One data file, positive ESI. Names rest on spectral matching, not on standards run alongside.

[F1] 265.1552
85.028 5
89.108 5 C4H13N2+ from *NCCCCN
117.033 8 C8H5O+
136.062 13
145.028 31 C9H5O2+
145.049 5
149.060 6 C9H9O2+ from *C=Cc1ccc(O)c(OC)c1
174.039 3
177.055 100 C10H9O3+ feruloyl acylium
178.059 10
248.128 4 C14H18NO3+
265.156 34 C14H21N2O3+ precursor
Annotation: Neutral formula C14H20N2O3 ([M+H]+); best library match Feruloylputrescine, SMILES COc1cc(C=CC(=O)NCCCCN)ccc1O. Class: Phenylpropanoids and polyketides / Cinnamic acids and derivatives. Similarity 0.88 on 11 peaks. Retention time: 18 s.

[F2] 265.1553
85.029 16
89.108 4 C4H13N2+
97.027 4
115.086 3 C5H11N2O+
117.034 6 C8H5O+
127.040 4
136.061 13
145.028 34 C9H5O2+
145.050 16
149.060 5 C9H9O2+
163.060 4
177.055 100 C10H9O3+
178.057 6
248.133 7
265.154 35 C14H21N2O3+ precursor
Annotation: Tentative: Feruloylputrescine (C14H20N2O3, [M+H]+), COc1cc(C=CC(=O)NCCCCN)ccc1O, or a close isomer. Class: Phenylpropanoids and polyketides > Cinnamic acids and derivatives. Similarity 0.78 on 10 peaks. Retention time: 20 s.

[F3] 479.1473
251.069 100 C14H12NaO3+
252.072 13
269.079 17 C14H14NaO4+
289.090 10
Annotation: The ion is C28H24NaO6+. Class: Coumarins and derivatives. Confidence 0.99. Retention time: 23 s.

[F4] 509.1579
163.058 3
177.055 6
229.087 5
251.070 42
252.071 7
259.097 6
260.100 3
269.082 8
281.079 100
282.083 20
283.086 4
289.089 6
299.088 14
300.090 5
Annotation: No confident match or formula. Retention time: 23 s.

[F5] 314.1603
79.055 3
86.059 5
101.026 4
105.034 53 C7H5O+
117.054 7 C5H9O3+
117.096 3
121.065 100 C8H9O+
122.065 8
123.042 7
145.052 4
147.032 4
152.108 11 C9H14NO+
175.037 6
229.087 12
297.061 3
314.161 79 C15H24NO6+ precursor
Annotation: Ion C15H24NO6+, likely [M+H]+ of C15H23NO6; structure open. Confidence 0.92. Retention time: 27 s.
Chance of each structure for C15H23NO6 [M+H]+: CNCCc1ccc(OC2OC(CO)C(O)C(O)C2O)cc1 (in silico) 22%; not listed 78%

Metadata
Species: Citrus sinensis
MS platform: maXis 4G
Preparation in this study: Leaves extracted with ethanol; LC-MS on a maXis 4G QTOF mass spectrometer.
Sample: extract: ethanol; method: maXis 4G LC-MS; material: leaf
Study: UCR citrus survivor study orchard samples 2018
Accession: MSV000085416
